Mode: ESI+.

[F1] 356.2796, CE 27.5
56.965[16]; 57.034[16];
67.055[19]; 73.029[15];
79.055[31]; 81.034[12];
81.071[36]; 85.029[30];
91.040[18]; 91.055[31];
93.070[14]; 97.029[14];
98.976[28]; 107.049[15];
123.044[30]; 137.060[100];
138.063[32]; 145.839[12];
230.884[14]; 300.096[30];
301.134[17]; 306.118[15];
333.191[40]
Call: Composition C20H38NO4+; not identified further.
Annotated peaks: 137.060: C8H9O2+; 123.044: C7H7O2+; 107.049: C7H7O+; 97.029: C5H5O2+; 93.070: C7H9+; 91.055: C7H7+; 91.040: C3H7O3+; 85.029: C4H5O2+; 81.071: C6H9+; 81.034: C5H5O+; 79.055: C6H7+; 73.029: C3H5O2+; 67.055: C5H7+; 57.034: C3H5O+

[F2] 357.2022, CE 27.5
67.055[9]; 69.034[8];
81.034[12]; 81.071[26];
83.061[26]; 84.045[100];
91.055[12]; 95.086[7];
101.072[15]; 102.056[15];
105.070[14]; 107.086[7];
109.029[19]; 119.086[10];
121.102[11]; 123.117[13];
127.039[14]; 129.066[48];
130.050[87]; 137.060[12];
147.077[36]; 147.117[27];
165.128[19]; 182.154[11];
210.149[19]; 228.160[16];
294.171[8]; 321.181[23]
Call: Likely formula C17H28N2O6 ([M+H]+, ion C17H29N2O6+).
Annotated peaks: 321.181: C17H25N2O4+ (2 H2O lost); 294.171: C16H24NO4+ (CH5NO2 lost); 228.160: C12H22NO3+ (C5H7NO3 lost); 210.149: C12H20NO2+ (C5H9NO4 lost); 182.154: C11H20NO+ (C6H9NO5 lost); 165.128: C11H17O+ (C6H12N2O5 lost); 147.117: C11H15+; 147.077: C5H11N2O3+; 137.060: C8H9O2+; 130.050: C5H8NO3+; 129.066: C5H9N2O2+; 127.039: C6H7O3+; 123.117: C9H15+; 121.102: C9H13+; 119.086: C9H11+; 109.029: C6H5O2+; 107.086: C8H11+; 105.070: C8H9+; 102.056: C4H8NO2+; 101.072: C4H9N2O+; 95.086: C7H11+; 91.055: C7H7+; 84.045: C4H6NO+; 83.061: C4H7N2+; 81.071: C6H9+; 81.034: C5H5O+; 69.034: C4H5O+; 67.055: C5H7+

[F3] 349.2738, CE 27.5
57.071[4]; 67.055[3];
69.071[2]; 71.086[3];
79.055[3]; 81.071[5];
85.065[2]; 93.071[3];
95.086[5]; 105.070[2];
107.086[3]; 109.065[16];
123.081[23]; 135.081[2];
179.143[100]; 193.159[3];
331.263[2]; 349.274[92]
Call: Composition C22H37O3+; not identified further. Likely class: Fatty Acyls.
Annotated peaks: 349.274: precursor; 179.143: C12H19O+ (C10H18O2 lost); 123.081: C8H11O+; 109.065: C7H9O+; 95.086: C7H11+; 81.071: C6H9+; 57.071: C4H9+

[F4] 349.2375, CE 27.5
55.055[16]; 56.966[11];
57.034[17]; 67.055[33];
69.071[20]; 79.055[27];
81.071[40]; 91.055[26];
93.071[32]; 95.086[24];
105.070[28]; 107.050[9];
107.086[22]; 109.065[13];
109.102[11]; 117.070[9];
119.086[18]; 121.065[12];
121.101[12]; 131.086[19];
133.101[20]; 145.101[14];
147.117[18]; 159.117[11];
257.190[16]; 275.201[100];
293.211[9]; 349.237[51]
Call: Composition C21H33O4+; not identified further.
Ranked candidates for C21H34O5 [M+H-H2O]+: CCC=CCC1C(=O)C=CC1CCCCCCCC(=O)OCC(O)CO, p=38%; something else, p=62%
Annotated peaks: 349.237: precursor; 293.211: C18H29O3+ (C3H4O lost); 275.201: C18H27O2+ (C3H6O2 lost); 257.190: C18H25O+ (C3H8O3 lost); 159.117: C12H15+ (C9H18O4 lost); 147.117: C11H15+; 145.101: C11H13+; 133.101: C10H13+; 131.086: C10H11+; 121.101: C9H13+; 121.065: C8H9O+; 119.086: C9H11+; 117.070: C9H9+; 109.102: C8H13+; 109.065: C7H9O+; 107.086: C8H11+; 107.050: C7H7O+; 105.070: C8H9+; 95.086: C7H11+; 93.071: C7H9+; 91.055: C7H7+; 81.071: C6H9+; 79.055: C6H7+; 69.071: C5H9+; 67.055: C5H7+; 57.034: C3H5O+; 55.055: C4H7+

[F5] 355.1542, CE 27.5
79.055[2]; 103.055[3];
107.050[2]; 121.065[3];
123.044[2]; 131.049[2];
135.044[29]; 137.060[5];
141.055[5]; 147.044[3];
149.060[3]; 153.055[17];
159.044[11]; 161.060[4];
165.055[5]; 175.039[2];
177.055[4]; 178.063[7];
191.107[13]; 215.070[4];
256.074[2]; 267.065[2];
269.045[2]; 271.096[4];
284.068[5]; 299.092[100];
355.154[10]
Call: [M+H]+ of 1-Methoxyphaseollidin (C21H22O5); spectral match. COc1cc(O)cc2c1C1Oc3c(ccc(O)c3CC=C(C)C)C1CO2.
Annotated peaks: 355.154: precursor; 299.092: C17H15O5+ (*Cc1c(O)ccc2c1OC1c3c(OC)cc(O)cc3OCC21); 271.096: C16H15O4+ (C5H8O lost); 269.045: C15H9O5+ (C6H14 lost); 267.065: C16H11O4+ (C5H12O lost); 215.070: C13H11O3+ (C8H12O2 lost); 191.107: C12H15O2+ (C9H8O3 lost); 177.055: C10H9O3+ (C11H14O2 lost); 175.039: C10H7O3+ (C11H16O2 lost); 165.055: C9H9O3+ (C12H14O2 lost); 161.060: C10H9O2+ (C11H14O3 lost); 159.044: C10H7O2+ (C11H16O3 lost); 153.055: C8H9O3+; 149.060: C9H9O2+; 147.044: C9H7O2+; 141.055: C7H9O3+; 137.060: C8H9O2+; 135.044: C8H7O2+; 131.049: C9H7O+; 123.044: C7H7O2+; 121.065: C8H9O+; 107.050: C7H7O+; 103.055: C8H7+

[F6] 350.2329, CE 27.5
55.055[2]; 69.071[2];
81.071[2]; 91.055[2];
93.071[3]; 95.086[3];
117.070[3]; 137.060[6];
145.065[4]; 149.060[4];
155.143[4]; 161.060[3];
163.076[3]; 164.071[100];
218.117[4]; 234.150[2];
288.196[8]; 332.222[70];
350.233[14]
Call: Composition C20H32NO4+; not identified further.
Annotated peaks: 350.233: precursor; 332.222: C20H30NO3+ (H2O lost); 288.196: C18H26NO2+ (C2H6O2 lost); 218.117: C13H16NO2+ (C7H16O2 lost); 164.071: C9H10NO2+ (C11H22O2 lost); 155.143: C10H19O+ (C10H13NO3 lost); 137.060: C8H9O2+

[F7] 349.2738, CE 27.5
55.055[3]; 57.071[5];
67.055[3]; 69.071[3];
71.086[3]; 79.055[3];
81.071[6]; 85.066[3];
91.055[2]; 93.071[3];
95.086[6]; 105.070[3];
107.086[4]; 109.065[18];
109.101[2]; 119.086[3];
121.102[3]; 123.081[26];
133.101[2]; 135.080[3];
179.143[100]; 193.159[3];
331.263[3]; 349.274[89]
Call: Composition C22H37O3+; not identified further.
Annotated peaks: 349.274: precursor; 179.143: C12H19O+ (C10H18O2 lost); 123.081: C8H11O+; 109.065: C7H9O+; 95.086: C7H11+; 81.071: C6H9+; 57.071: C4H9+

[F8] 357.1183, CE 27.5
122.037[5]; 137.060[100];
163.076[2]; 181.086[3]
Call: Composition C16H21O9+; not identified further.
Annotated peaks: 137.060: C8H9O2+

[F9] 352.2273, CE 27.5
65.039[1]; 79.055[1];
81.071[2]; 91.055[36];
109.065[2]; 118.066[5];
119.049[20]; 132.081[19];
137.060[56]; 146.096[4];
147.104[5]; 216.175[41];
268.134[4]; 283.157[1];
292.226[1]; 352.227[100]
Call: Best ion formula, uncertain: C23H30NO2+.
Annotated peaks: 352.227: precursor; 268.134: C17H18NO2+ (C6H12 lost); 216.175: C15H22N+ (C8H8O2 lost); 146.096: C10H12N+; 137.060: C8H9O2+; 132.081: C9H10N+; 119.049: C8H7O+; 118.066: C8H8N+; 91.055: C7H7+

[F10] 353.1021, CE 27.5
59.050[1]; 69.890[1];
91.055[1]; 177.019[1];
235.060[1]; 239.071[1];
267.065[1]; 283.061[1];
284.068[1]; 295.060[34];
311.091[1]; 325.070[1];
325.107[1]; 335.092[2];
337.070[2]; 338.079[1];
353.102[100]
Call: Likely formula C20H16O6 ([M+H]+, ion C20H17O6+).
Ranked candidates for C20H16O6 [M+H]+: CC(C)(O)c1cc2c(cc(O)c3c(=O)c(-c4ccc(O)cc4)coc32)o1 (in silico), p=9%; Erysubin A, CC(C)(O)c1cc2c(O)c3c(=O)c(-c4ccc(O)cc4)coc3cc2o1, p=6%; something else, p=85%
Annotated peaks: 353.102: precursor; 337.070: C19H13O6+ (CH4 lost); 335.092: C20H15O5+ (H2O lost); 295.060: C17H11O5+ (C3H6O lost); 239.071: C15H11O3+ (C5H6O3 lost)

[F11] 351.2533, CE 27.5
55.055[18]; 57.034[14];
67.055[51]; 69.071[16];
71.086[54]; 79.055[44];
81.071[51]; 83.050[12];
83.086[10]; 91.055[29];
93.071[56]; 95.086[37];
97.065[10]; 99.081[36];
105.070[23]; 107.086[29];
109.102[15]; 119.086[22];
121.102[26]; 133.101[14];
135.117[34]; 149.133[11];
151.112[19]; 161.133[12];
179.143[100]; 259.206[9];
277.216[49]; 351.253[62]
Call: Composition C21H35O4+; not identified further.
Annotated peaks: 351.253: precursor; 277.216: C18H29O2+ (C3H6O2 lost); 259.206: C18H27O+ (C3H8O3 lost); 179.143: C12H19O+ (C9H16O3 lost); 161.133: C12H17+ (C9H18O4 lost); 151.112: C10H15O+; 149.133: C11H17+; 135.117: C10H15+; 133.101: C10H13+; 121.102: C9H13+; 119.086: C9H11+; 109.102: C8H13+; 107.086: C8H11+; 105.070: C8H9+; 99.081: C6H11O+; 97.065: C6H9O+; 95.086: C7H11+; 93.071: C7H9+; 91.055: C7H7+; 83.086: C6H11+; 83.050: C5H7O+; 81.071: C6H9+; 79.055: C6H7+; 71.086: C5H11+; 69.071: C5H9+; 67.055: C5H7+; 57.034: C3H5O+; 55.055: C4H7+

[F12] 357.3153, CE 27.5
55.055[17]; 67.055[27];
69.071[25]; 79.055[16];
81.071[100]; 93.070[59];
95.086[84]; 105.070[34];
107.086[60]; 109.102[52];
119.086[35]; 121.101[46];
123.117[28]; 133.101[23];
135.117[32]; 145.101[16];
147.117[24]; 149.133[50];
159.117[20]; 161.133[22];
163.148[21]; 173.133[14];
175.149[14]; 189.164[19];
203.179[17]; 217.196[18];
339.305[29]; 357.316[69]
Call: Composition C25H41O+; not identified further.
Annotated peaks: 357.316: precursor; 339.305: C25H39+ (H2O lost); 217.196: C16H25+ (C9H16O lost); 203.179: C15H23+ (C10H18O lost); 189.164: C14H21+ (C11H20O lost); 175.149: C13H19+ (C12H22O lost); 173.133: C13H17+ (C12H24O lost); 163.148: C12H19+ (C13H22O lost); 161.133: C12H17+ (C13H24O lost); 159.117: C12H15+ (C13H26O lost); 149.133: C11H17+; 147.117: C11H15+; 145.101: C11H13+; 135.117: C10H15+; 133.101: C10H13+; 123.117: C9H15+; 121.101: C9H13+; 119.086: C9H11+; 109.102: C8H13+; 107.086: C8H11+; 105.070: C8H9+; 95.086: C7H11+; 93.070: C7H9+; 81.071: C6H9+; 79.055: C6H7+; 69.071: C5H9+; 67.055: C5H7+; 55.055: C4H7+

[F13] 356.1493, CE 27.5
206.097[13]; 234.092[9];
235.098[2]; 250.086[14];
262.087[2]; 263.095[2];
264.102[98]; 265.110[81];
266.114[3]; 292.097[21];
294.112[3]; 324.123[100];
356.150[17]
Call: Composition C20H22NO5+; not identified further.
Annotated peaks: 356.150: precursor; 324.123: C19H18NO4+ (CH4O lost); 292.097: C18H14NO3+ (C2H8O2 lost); 265.110: C17H15NO2+•; 264.102: C17H14NO2+ (C3H8O3 lost); 250.086: C16H12NO2+ (C4H10O3 lost); 234.092: C16H12NO+ (C4H10O4 lost); 206.097: C15H12N+ (C5H10O5 lost)

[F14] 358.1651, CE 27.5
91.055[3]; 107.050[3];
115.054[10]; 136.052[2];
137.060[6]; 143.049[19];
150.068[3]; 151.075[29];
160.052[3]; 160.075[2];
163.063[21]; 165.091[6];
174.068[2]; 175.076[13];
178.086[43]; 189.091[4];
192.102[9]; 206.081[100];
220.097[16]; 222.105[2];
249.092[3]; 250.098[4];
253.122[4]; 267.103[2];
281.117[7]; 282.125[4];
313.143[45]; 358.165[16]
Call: Composition C20H24NO5+; not identified further.
Annotated peaks: 358.165: precursor; 313.143: C19H21O4+ (CH3NO lost); 281.117: C18H17O3+ (C2H7NO2 lost); 220.097: C12H14NO3+ (C8H10O2 lost); 206.081: C11H12NO3+ (C9H12O2 lost); 192.102: C11H14NO2+ (C9H10O3 lost); 189.091: C12H13O2+ (C8H11NO3 lost); 178.086: C10H12NO2+ (C10H12O3 lost); 175.076: C11H11O2+ (C9H13NO3 lost); 165.091: C10H13O2+ (C10H11NO3 lost); 163.063: C9H9NO2+•; 151.075: C9H11O2+; 143.049: C10H7O+; 137.060: C8H9O2+; 115.054: C9H7+

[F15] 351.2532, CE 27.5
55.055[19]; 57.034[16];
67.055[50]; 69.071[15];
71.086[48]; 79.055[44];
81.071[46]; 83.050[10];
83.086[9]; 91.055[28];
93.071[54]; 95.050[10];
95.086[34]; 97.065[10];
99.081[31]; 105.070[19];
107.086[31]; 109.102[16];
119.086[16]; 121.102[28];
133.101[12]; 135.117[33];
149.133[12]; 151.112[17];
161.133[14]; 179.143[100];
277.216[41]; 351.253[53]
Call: Composition C21H35O4+; not identified further.
Annotated peaks: 351.253: precursor; 277.216: C18H29O2+ (C3H6O2 lost); 179.143: C12H19O+ (C9H16O3 lost); 161.133: C12H17+ (C9H18O4 lost); 151.112: C10H15O+; 149.133: C11H17+; 135.117: C10H15+; 133.101: C10H13+; 121.102: C9H13+; 119.086: C9H11+; 109.102: C8H13+; 107.086: C8H11+; 105.070: C8H9+; 99.081: C6H11O+; 97.065: C6H9O+; 95.086: C7H11+; 95.050: C6H7O+; 93.071: C7H9+; 91.055: C7H7+; 83.086: C6H11+; 83.050: C5H7O+; 81.071: C6H9+; 79.055: C6H7+; 71.086: C5H11+; 69.071: C5H9+; 67.055: C5H7+; 57.034: C3H5O+; 55.055: C4H7+

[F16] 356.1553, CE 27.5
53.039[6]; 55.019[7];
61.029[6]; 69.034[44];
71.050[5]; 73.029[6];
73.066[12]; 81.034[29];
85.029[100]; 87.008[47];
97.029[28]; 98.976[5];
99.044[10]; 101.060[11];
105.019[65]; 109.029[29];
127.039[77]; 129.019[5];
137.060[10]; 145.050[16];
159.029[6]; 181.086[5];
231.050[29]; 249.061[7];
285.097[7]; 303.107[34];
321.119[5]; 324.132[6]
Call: Likely formula C13H22O10 ([M+NH4]+, ion C13H26NO10+).
Annotated peaks: 321.119: C13H21O9+ (H2O + NH3 lost); 303.107: C13H19O8+ (2 H2O + NH3 lost); 285.097: C13H17O7+ (H9NO3 lost); 181.086: C10H13O3+ (C3H13NO7 lost); 159.029: C6H7O5+ (C7H19NO5 lost); 145.050: C6H9O4+; 137.060: C8H9O2+; 129.019: C5H5O4+; 127.039: C6H7O3+; 109.029: C6H5O2+; 105.019: C3H5O4+; 101.060: C5H9O2+; 99.044: C5H7O2+; 97.029: C5H5O2+; 87.008: C3H3O3+; 85.029: C4H5O2+; 81.034: C5H5O+; 73.066: C4H9O+; 73.029: C3H5O2+; 71.050: C4H7O+; 69.034: C4H5O+; 61.029: C2H5O2+; 55.019: C3H3O+; 53.039: C4H5+

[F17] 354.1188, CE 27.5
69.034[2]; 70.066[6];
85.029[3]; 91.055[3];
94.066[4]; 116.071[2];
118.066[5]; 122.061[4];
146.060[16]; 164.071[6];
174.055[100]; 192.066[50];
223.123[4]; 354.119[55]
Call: Composition C16H20NO8+; not identified further.
Annotated peaks: 354.119: precursor; 192.066: C10H10NO3+ (C6H10O5 lost); 174.055: C10H8NO2+ (C6H12O6 lost); 164.071: C9H10NO2+ (C7H10O6 lost); 146.060: C9H8NO+; 122.061: C7H8NO+; 118.066: C8H8N+; 94.066: C6H8N+; 70.066: C4H8N+

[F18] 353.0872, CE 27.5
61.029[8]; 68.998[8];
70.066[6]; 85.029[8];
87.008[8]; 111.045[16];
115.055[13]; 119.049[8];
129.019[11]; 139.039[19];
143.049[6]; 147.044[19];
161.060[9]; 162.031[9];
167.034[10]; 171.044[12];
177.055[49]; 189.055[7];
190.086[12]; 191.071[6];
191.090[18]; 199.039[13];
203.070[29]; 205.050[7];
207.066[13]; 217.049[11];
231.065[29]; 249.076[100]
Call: Likely formula C16H16O9 ([M+H]+, ion C16H17O9+).
Annotated peaks: 249.076: C13H13O5+ (C3H4O4 lost); 231.065: C13H11O4+ (C3H6O5 lost); 217.049: C12H9O4+ (C4H8O5 lost); 207.066: C11H11O4+ (C5H6O5 lost); 205.050: C11H9O4+ (C5H8O5 lost); 203.070: C12H11O3+ (C4H6O6 lost); 199.039: C12H7O3+ (C4H10O6 lost); 191.071: C11H11O3+ (C5H6O6 lost); 189.055: C11H9O3+ (C5H8O6 lost); 177.055: C10H9O3+ (C6H8O6 lost); 171.044: C11H7O2+ (C5H10O7 lost); 167.034: C8H7O4+ (C8H10O5 lost); 161.060: C10H9O2+ (C6H8O7 lost); 147.044: C9H7O2+; 143.049: C10H7O+; 139.039: C7H7O3+; 129.019: C5H5O4+; 119.049: C8H7O+; 115.055: C9H7+; 111.045: C6H7O2+; 87.008: C3H3O3+; 85.029: C4H5O2+; 68.998: C3HO2+; 61.029: C2H5O2+

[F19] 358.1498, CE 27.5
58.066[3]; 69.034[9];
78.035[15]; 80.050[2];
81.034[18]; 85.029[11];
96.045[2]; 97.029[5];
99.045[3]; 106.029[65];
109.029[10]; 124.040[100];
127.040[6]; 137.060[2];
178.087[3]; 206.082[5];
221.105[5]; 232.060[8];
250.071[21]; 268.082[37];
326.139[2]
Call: Likely formula C16H23NO8 ([M+H]+, ion C16H24NO8+).
Annotated peaks: 268.082: C12H14NO6+ (C4H10O2 lost); 206.082: C11H12NO3+ (C5H12O5 lost); 127.040: C6H7O3+; 124.040: C6H6NO2+; 109.029: C6H5O2+; 106.029: C6H4NO+; 97.029: C5H5O2+; 85.029: C4H5O2+; 81.034: C5H5O+; 78.035: C5H4N+; 69.034: C4H5O+

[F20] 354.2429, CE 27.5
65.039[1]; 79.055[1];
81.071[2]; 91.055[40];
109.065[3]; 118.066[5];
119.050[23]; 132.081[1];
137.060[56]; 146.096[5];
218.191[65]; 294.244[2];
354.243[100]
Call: Composition C23H32NO2+; not identified further.
Annotated peaks: 354.243: precursor; 218.191: C15H24N+ (C8H8O2 lost); 146.096: C10H12N+; 137.060: C8H9O2+; 119.050: C8H7O+; 118.066: C8H8N+; 109.065: C7H9O+; 91.055: C7H7+

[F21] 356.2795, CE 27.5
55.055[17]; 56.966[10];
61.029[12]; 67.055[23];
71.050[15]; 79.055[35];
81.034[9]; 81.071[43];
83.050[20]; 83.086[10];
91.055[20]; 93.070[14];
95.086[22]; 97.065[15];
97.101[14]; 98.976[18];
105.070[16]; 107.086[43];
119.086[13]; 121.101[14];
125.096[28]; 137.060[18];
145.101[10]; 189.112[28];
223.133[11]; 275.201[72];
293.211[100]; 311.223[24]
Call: Composition C20H38NO4+; not identified further.
Annotated peaks: 311.223: C18H31O4+ (C2H7N lost); 293.211: C18H29O3+ (C2H9NO lost); 275.201: C18H27O2+ (C2H11NO2 lost); 189.112: C9H17O4+ (C11H21N lost); 145.101: C11H13+; 137.060: C8H9O2+; 125.096: C8H13O+; 121.101: C9H13+; 119.086: C9H11+; 107.086: C8H11+; 105.070: C8H9+; 97.101: C7H13+; 97.065: C6H9O+; 95.086: C7H11+; 93.070: C7H9+; 91.055: C7H7+; 83.086: C6H11+; 83.050: C5H7O+; 81.071: C6H9+; 81.034: C5H5O+; 79.055: C6H7+; 71.050: C4H7O+; 67.055: C5H7+; 61.029: C2H5O2+; 55.055: C4H7+

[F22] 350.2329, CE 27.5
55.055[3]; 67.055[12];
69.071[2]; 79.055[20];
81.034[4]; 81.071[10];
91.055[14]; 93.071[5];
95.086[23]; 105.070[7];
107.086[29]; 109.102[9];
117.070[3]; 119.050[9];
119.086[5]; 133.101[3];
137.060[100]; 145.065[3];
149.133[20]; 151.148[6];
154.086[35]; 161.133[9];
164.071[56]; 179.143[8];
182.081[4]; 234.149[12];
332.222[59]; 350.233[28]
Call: Likely formula C20H31NO4 ([M+H]+, ion C20H32NO4+).
Annotated peaks: 350.233: precursor; 332.222: C20H30NO3+ (H2O lost); 234.149: C14H20NO2+ (C6H12O2 lost); 182.081: C9H12NO3+ (C11H20O lost); 179.143: C12H19O+ (C8H13NO3 lost); 164.071: C9H10NO2+ (C11H22O2 lost); 161.133: C12H17+ (C8H15NO4 lost); 154.086: C8H12NO2+ (C12H20O2 lost); 151.148: C11H19+ (C9H13NO4 lost); 149.133: C11H17+; 137.060: C8H9O2+; 119.086: C9H11+; 119.050: C8H7O+; 109.102: C8H13+; 107.086: C8H11+; 105.070: C8H9+; 95.086: C7H11+; 93.071: C7H9+; 91.055: C7H7+; 81.071: C6H9+; 79.055: C6H7+; 67.055: C5H7+

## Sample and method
Study organism: Erythrina variegata
Instrument: Q Exactive
Study: Reference metabolome of Erythrina variegata, several tissues, redundant spectra removed
